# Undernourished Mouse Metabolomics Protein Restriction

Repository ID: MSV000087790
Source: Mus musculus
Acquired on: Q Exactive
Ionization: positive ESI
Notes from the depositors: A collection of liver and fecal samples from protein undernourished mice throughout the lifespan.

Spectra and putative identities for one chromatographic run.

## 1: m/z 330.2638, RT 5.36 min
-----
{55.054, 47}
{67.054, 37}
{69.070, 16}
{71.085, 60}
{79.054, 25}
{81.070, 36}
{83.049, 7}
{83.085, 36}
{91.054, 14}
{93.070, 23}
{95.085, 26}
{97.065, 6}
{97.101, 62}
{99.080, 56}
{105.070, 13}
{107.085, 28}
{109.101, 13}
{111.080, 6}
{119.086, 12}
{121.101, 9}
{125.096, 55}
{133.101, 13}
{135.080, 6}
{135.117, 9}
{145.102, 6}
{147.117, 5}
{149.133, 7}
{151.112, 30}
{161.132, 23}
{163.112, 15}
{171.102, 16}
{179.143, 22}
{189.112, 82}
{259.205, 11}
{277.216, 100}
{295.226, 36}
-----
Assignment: The ion is C18H36NO4+. Estimated probability 1.00.
Assigned peaks: 55.054: C4H7+; 67.054: C5H7+; 69.070: C5H9+; 71.085: C5H11+; 79.054: C6H7+; 81.070: C6H9+; 83.049: C5H7O+; 83.085: C6H11+; 91.054: C7H7+; 93.070: C7H9+; 95.085: C7H11+; 97.065: C6H9O+; 97.101: C7H13+; 99.080: C6H11O+; 105.070: C8H9+; 107.085: C8H11+; 109.101: C8H13+; 111.080: C7H11O+; 119.086: C9H11+; 121.101: C9H13+; 125.096: C8H13O+; 133.101: C10H13+; 135.080: C9H11O+; 135.117: C10H15+; 145.102: C11H13+; 147.117: C11H15+; 149.133: C11H17+; 151.112: C10H15O+; 161.132: C12H17+; 163.112: C11H15O+; 171.102: C9H15O3+; 179.143: C12H19O+; 189.112: C9H17O4+; 259.205: C18H27O+ loss of H9NO3; 277.216: C18H29O2+ loss of 2 H2O + NH3; 295.226: C18H31O3+ loss of H2O + NH3

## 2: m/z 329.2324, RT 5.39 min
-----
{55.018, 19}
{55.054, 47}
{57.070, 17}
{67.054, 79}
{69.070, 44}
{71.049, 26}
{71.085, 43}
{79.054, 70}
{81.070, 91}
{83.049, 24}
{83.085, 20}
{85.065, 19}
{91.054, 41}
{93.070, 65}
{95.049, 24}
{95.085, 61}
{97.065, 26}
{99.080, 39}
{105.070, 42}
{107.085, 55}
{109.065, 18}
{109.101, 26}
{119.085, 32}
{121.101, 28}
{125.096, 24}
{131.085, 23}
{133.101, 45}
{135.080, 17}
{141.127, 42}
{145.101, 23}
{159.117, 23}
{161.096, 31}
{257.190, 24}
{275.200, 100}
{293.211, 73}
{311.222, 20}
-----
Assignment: The ion is C18H33O5+. Estimated probability 1.00.
Assigned peaks: 55.018: C3H3O+; 55.054: C4H7+; 57.070: C4H9+; 67.054: C5H7+; 69.070: C5H9+; 71.049: C4H7O+; 71.085: C5H11+; 79.054: C6H7+; 81.070: C6H9+; 83.049: C5H7O+; 83.085: C6H11+; 85.065: C5H9O+; 91.054: C7H7+; 93.070: C7H9+; 95.049: C6H7O+; 95.085: C7H11+; 97.065: C6H9O+; 99.080: C6H11O+; 105.070: C8H9+; 107.085: C8H11+; 109.065: C7H9O+; 109.101: C8H13+; 119.085: C9H11+; 121.101: C9H13+; 125.096: C8H13O+; 131.085: C10H11+; 133.101: C10H13+; 135.080: C9H11O+; 141.127: C9H17O+; 145.101: C11H13+; 159.117: C12H15+; 161.096: C11H13O+; 257.190: C18H25O+ loss of H8O4; 275.200: C18H27O2+ loss of 3 H2O; 293.211: C18H29O3+ loss of 2 H2O; 311.222: C18H31O4+ loss of H2O

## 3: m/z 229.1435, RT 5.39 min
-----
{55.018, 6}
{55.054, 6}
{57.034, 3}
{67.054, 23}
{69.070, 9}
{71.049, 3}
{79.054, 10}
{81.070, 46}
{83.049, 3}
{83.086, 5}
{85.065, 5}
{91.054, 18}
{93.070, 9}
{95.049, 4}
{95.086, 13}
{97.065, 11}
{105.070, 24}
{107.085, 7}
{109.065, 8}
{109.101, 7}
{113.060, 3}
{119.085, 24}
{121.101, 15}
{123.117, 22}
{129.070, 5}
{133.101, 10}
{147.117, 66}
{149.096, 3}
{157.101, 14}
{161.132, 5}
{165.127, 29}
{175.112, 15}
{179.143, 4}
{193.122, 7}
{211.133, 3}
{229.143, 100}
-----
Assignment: C12H20O4, seen as [M+H]+: FA 12:2;O2. Only the carbons, unsaturation and extra oxygens of the chain are known.
Assigned peaks: 55.018: C3H3O+; 55.054: C4H7+; 57.034: C3H5O+; 67.054: C5H7+; 69.070: C5H9+; 71.049: C4H7O+; 79.054: C6H7+; 81.070: C6H9+; 83.049: C5H7O+; 83.086: C6H11+; 85.065: C5H9O+; 91.054: C7H7+; 93.070: C7H9+; 95.049: C6H7O+; 95.086: C7H11+; 97.065: C6H9O+; 105.070: C8H9+; 107.085: C8H11+; 109.065: C7H9O+; 109.101: C8H13+; 113.060: C6H9O2+; 119.085: C9H11+; 121.101: C9H13+; 123.117: C9H15+; 129.070: C10H9+; 133.101: C10H13+ loss of C2H8O4; 147.117: C11H15+ loss of CH6O4; 157.101: C12H13+ loss of H8O4; 165.127: C11H17O+ loss of CH2O2 + H2O; 175.112: C12H15O+ loss of 3 H2O; 193.122: C12H17O2+ loss of 2 H2O; 229.143: C12H21O4+ precursor

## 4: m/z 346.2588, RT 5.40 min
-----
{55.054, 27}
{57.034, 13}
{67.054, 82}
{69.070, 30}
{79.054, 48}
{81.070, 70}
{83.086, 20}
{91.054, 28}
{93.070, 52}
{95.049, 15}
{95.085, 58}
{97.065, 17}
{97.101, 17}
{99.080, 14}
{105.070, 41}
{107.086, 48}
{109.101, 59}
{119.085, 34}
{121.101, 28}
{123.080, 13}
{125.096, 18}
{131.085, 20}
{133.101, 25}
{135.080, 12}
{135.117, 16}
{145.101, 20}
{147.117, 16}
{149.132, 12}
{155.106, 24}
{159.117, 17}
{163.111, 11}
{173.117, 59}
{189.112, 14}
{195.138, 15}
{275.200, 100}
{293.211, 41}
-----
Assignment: C18H36NO5+; most likely C18H32O5 as [M+NH4]+. No structure assigned. Estimated probability 0.96.
Assigned peaks: 55.054: C4H7+; 57.034: C3H5O+; 67.054: C5H7+; 69.070: C5H9+; 79.054: C6H7+; 81.070: C6H9+; 83.086: C6H11+; 91.054: C7H7+; 93.070: C7H9+; 95.049: C6H7O+; 95.085: C7H11+; 97.065: C6H9O+; 97.101: C7H13+; 99.080: C6H11O+; 105.070: C8H9+; 107.086: C8H11+; 109.101: C8H13+; 119.085: C9H11+; 121.101: C9H13+; 123.080: C8H11O+; 125.096: C8H13O+; 131.085: C10H11+; 133.101: C10H13+; 135.080: C9H11O+; 135.117: C10H15+; 145.101: C11H13+; 147.117: C11H15+; 149.132: C11H17+; 155.106: C9H15O2+; 159.117: C12H15+; 163.111: C11H15O+; 173.117: C9H17O3+; 189.112: C9H17O4+; 275.200: C18H27O2+ loss of H9NO3; 293.211: C18H29O3+ loss of 2 H2O + NH3

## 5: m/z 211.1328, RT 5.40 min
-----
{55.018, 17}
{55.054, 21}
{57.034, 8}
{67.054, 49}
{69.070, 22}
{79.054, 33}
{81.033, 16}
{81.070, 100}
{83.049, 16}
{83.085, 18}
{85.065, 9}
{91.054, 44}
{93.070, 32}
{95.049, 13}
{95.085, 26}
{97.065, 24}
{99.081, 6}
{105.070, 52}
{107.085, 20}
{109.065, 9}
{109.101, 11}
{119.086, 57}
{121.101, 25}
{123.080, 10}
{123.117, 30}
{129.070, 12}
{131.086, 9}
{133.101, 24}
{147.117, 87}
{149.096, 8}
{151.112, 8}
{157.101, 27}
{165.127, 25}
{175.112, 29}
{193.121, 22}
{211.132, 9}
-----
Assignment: The ion is C12H19O3+. Estimated probability 1.00.
Assigned peaks: 55.018: C3H3O+; 55.054: C4H7+; 57.034: C3H5O+; 67.054: C5H7+; 69.070: C5H9+; 79.054: C6H7+; 81.033: C5H5O+; 81.070: C6H9+; 83.049: C5H7O+; 83.085: C6H11+; 85.065: C5H9O+; 91.054: C7H7+; 93.070: C7H9+; 95.049: C6H7O+; 95.085: C7H11+; 97.065: C6H9O+; 99.081: C6H11O+; 105.070: C8H9+; 107.085: C8H11+; 109.065: C7H9O+; 109.101: C8H13+; 119.086: C9H11+ loss of C3H8O3; 121.101: C9H13+ loss of C3H6O3; 123.080: C8H11O+ loss of C4H8O2; 123.117: C9H15+ loss of C3H4O3; 129.070: C10H9+ loss of C2H10O3; 131.086: C10H11+ loss of C2H8O3; 133.101: C10H13+ loss of C2H6O3; 147.117: C11H15+ loss of CH2O2 + H2O; 149.096: C10H13O+ loss of C2H6O2; 151.112: C10H15O+ loss of C2H4O2; 157.101: C12H13+ loss of 3 H2O; 165.127: C11H17O+ loss of CH2O2; 175.112: C12H15O+ loss of 2 H2O; 193.121: C12H17O2+ loss of H2O; 211.132: C12H19O3+ precursor

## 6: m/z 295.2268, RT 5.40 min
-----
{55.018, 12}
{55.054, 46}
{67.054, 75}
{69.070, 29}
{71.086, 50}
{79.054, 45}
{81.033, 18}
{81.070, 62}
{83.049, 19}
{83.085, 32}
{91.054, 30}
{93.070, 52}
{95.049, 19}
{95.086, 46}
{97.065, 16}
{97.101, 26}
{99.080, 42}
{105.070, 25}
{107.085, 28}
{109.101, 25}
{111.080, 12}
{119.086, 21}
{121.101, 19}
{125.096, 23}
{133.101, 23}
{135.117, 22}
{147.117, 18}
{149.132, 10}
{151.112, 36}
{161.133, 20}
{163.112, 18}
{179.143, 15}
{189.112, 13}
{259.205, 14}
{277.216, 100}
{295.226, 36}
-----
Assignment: The ion is C18H31O3+. Estimated probability 1.00.
Assigned peaks: 55.018: C3H3O+; 55.054: C4H7+; 67.054: C5H7+; 69.070: C5H9+; 71.086: C5H11+; 79.054: C6H7+; 81.033: C5H5O+; 81.070: C6H9+; 83.049: C5H7O+; 83.085: C6H11+; 91.054: C7H7+; 93.070: C7H9+; 95.049: C6H7O+; 95.086: C7H11+; 97.065: C6H9O+; 97.101: C7H13+; 99.080: C6H11O+; 105.070: C8H9+; 107.085: C8H11+; 109.101: C8H13+; 111.080: C7H11O+; 119.086: C9H11+; 121.101: C9H13+; 125.096: C8H13O+; 133.101: C10H13+; 135.117: C10H15+; 147.117: C11H15+; 149.132: C11H17+; 151.112: C10H15O+; 161.133: C12H17+; 163.112: C11H15O+; 179.143: C12H19O+; 259.205: C18H27O+ loss of 2 H2O; 277.216: C18H29O2+ loss of H2O; 295.226: C18H31O3+ precursor

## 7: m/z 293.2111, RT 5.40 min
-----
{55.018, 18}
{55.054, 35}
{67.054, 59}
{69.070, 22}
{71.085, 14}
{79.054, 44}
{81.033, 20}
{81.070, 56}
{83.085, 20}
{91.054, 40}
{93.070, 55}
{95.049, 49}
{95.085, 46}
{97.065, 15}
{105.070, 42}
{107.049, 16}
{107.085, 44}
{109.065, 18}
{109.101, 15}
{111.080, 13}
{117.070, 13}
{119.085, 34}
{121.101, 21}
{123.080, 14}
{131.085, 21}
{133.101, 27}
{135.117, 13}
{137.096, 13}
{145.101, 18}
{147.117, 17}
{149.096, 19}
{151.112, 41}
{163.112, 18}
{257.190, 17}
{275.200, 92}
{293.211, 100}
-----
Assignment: The ion is C18H29O3+. Estimated probability 1.00.
Assigned peaks: 55.018: C3H3O+; 55.054: C4H7+; 67.054: C5H7+; 69.070: C5H9+; 71.085: C5H11+; 79.054: C6H7+; 81.033: C5H5O+; 81.070: C6H9+; 83.085: C6H11+; 91.054: C7H7+; 93.070: C7H9+; 95.049: C6H7O+; 95.085: C7H11+; 97.065: C6H9O+; 105.070: C8H9+; 107.049: C7H7O+; 107.085: C8H11+; 109.065: C7H9O+; 109.101: C8H13+; 111.080: C7H11O+; 117.070: C9H9+; 119.085: C9H11+; 121.101: C9H13+; 123.080: C8H11O+; 131.085: C10H11+; 133.101: C10H13+; 135.117: C10H15+; 137.096: C9H13O+; 145.101: C11H13+; 147.117: C11H15+; 149.096: C10H13O+; 151.112: C10H15O+; 163.112: C11H15O+; 257.190: C18H25O+ loss of 2 H2O; 275.200: C18H27O2+ loss of H2O; 293.211: C18H29O3+ precursor

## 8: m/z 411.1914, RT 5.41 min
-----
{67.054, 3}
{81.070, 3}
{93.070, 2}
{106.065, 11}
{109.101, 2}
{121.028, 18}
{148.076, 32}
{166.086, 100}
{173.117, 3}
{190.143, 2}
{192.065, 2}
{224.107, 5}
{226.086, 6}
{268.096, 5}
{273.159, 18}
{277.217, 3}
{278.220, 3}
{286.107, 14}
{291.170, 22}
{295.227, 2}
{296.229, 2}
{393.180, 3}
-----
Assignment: C23H27N2O5+; most likely C23H26N2O5 as [M+H]+. No structure assigned. Class: Benzene and substituted derivatives. Estimated probability 0.84.
Assigned peaks: 106.065: C7H8N+; 121.028: C7H5O2+; 148.076: C9H10NO+; 166.086: C9H12NO2+; 224.107: C15H14NO+; 226.086: C14H12NO2+; 268.096: C16H14NO3+; 273.159: C16H21N2O2+; 286.107: C16H16NO4+; 291.170: C16H23N2O3+

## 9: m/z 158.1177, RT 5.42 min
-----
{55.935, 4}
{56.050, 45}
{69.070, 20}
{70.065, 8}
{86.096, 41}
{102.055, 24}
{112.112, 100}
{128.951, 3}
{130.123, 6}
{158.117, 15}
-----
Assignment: C8H16NO2+; most likely C8H15NO2 as [M+H]+. No structure assigned. Estimated probability 0.87.
Structure candidates for C8H15NO2 [M+H]+, most likely first: 2-(ethenylamino)-4-methylpentanoic acid, C=CNC(CC(C)C)C(=O)O 0.13; 2-methyl-4-(2-methylpropyl)-1,3-oxazolidin-5-one, CC(C)CC1NC(C)OC1=O 0.04; other 0.83
Assigned peaks: 56.050: C3H6N+; 69.070: C5H9+ loss of C3H7NO2; 70.065: C4H8N+ loss of C4H8O2; 86.096: C5H12N+ loss of C3H4O2; 102.055: C4H8NO2+ loss of C4H8; 112.112: C7H14N+ loss of CH2O2; 130.123: C7H16NO+ loss of CO; 158.117: C8H16NO2+ precursor

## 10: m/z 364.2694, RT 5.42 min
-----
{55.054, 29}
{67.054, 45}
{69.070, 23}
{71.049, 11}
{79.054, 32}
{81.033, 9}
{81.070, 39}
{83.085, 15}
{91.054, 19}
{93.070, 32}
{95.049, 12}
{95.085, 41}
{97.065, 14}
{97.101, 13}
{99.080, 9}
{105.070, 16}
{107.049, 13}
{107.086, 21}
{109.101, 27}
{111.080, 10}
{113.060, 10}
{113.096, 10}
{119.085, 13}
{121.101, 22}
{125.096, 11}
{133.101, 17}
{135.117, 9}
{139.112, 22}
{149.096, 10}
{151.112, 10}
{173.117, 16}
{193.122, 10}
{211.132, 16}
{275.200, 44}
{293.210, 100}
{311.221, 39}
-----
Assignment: C18H38NO6+; most likely C18H34O6 as [M+NH4]+. No structure assigned. Estimated probability 0.96.
Structure candidates for C18H34O6 [M+NH4]+, most likely first: Phloionic acid, O=C(O)CCCCCCCC(O)C(O)CCCCCCCC(=O)O 0.46; other 0.54
Assigned peaks: 55.054: C4H7+; 67.054: C5H7+; 69.070: C5H9+; 71.049: C4H7O+; 79.054: C6H7+; 81.033: C5H5O+; 81.070: C6H9+; 83.085: C6H11+; 91.054: C7H7+; 93.070: C7H9+; 95.049: C6H7O+; 95.085: C7H11+; 97.065: C6H9O+; 97.101: C7H13+; 99.080: C6H11O+; 105.070: C8H9+; 107.049: C7H7O+; 107.086: C8H11+; 109.101: C8H13+; 111.080: C7H11O+; 113.060: C6H9O2+; 113.096: C7H13O+; 119.085: C9H11+; 121.101: C9H13+; 125.096: C8H13O+; 133.101: C10H13+; 135.117: C10H15+; 139.112: C9H15O+; 149.096: C10H13O+; 151.112: C10H15O+; 173.117: C9H17O3+; 193.122: C12H17O2+; 275.200: C18H27O2+ loss of H11NO4; 293.210: C18H29O3+ loss of H9NO3; 311.221: C18H31O4+ loss of 2 H2O + NH3

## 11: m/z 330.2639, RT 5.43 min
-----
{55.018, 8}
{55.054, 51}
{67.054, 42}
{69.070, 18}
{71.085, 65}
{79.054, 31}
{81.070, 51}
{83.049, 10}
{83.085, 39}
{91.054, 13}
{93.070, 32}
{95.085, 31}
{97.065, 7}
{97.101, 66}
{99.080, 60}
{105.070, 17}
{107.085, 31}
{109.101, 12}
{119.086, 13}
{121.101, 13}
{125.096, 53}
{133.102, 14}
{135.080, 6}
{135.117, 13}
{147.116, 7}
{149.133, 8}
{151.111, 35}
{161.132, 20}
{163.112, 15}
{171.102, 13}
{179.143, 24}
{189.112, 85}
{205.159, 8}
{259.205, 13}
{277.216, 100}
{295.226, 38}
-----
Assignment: The ion is C18H36NO4+. Class: Fatty Acyls. Estimated probability 1.00.
Assigned peaks: 55.018: C3H3O+; 55.054: C4H7+; 67.054: C5H7+; 69.070: C5H9+; 71.085: C5H11+; 79.054: C6H7+; 81.070: C6H9+; 83.049: C5H7O+; 83.085: C6H11+; 91.054: C7H7+; 93.070: C7H9+; 95.085: C7H11+; 97.065: C6H9O+; 97.101: C7H13+; 99.080: C6H11O+; 105.070: C8H9+; 107.085: C8H11+; 109.101: C8H13+; 119.086: C9H11+; 121.101: C9H13+; 125.096: C8H13O+; 133.102: C10H13+; 135.080: C9H11O+; 135.117: C10H15+; 147.116: C11H15+; 149.133: C11H17+; 151.111: C10H15O+; 161.132: C12H17+; 163.112: C11H15O+; 171.102: C9H15O3+; 179.143: C12H19O+; 189.112: C9H17O4+; 259.205: C18H27O+ loss of H9NO3; 277.216: C18H29O2+ loss of 2 H2O + NH3; 295.226: C18H31O3+ loss of H2O + NH3

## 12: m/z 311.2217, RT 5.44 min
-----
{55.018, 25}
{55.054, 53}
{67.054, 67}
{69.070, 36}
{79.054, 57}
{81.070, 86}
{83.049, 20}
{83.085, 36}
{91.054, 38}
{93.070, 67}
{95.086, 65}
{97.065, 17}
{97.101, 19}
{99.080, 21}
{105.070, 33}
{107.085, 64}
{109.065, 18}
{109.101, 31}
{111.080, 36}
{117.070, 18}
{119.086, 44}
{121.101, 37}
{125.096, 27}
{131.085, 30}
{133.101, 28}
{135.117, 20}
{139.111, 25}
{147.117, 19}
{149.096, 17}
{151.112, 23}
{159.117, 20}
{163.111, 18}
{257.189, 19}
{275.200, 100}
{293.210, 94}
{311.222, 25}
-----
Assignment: The ion is C18H31O4+. Estimated probability 1.00.
Assigned peaks: 55.018: C3H3O+; 55.054: C4H7+; 67.054: C5H7+; 69.070: C5H9+; 79.054: C6H7+; 81.070: C6H9+; 83.049: C5H7O+; 83.085: C6H11+; 91.054: C7H7+; 93.070: C7H9+; 95.086: C7H11+; 97.065: C6H9O+; 97.101: C7H13+; 99.080: C6H11O+; 105.070: C8H9+; 107.085: C8H11+; 109.065: C7H9O+; 109.101: C8H13+; 111.080: C7H11O+; 117.070: C9H9+; 119.086: C9H11+; 121.101: C9H13+; 125.096: C8H13O+; 131.085: C10H11+; 133.101: C10H13+; 135.117: C10H15+; 139.111: C9H15O+; 147.117: C11H15+; 149.096: C10H13O+; 151.112: C10H15O+; 159.117: C12H15+; 163.111: C11H15O+; 257.189: C18H25O+ loss of 3 H2O; 275.200: C18H27O2+ loss of 2 H2O; 293.210: C18H29O3+ loss of H2O; 311.222: C18H31O4+ precursor
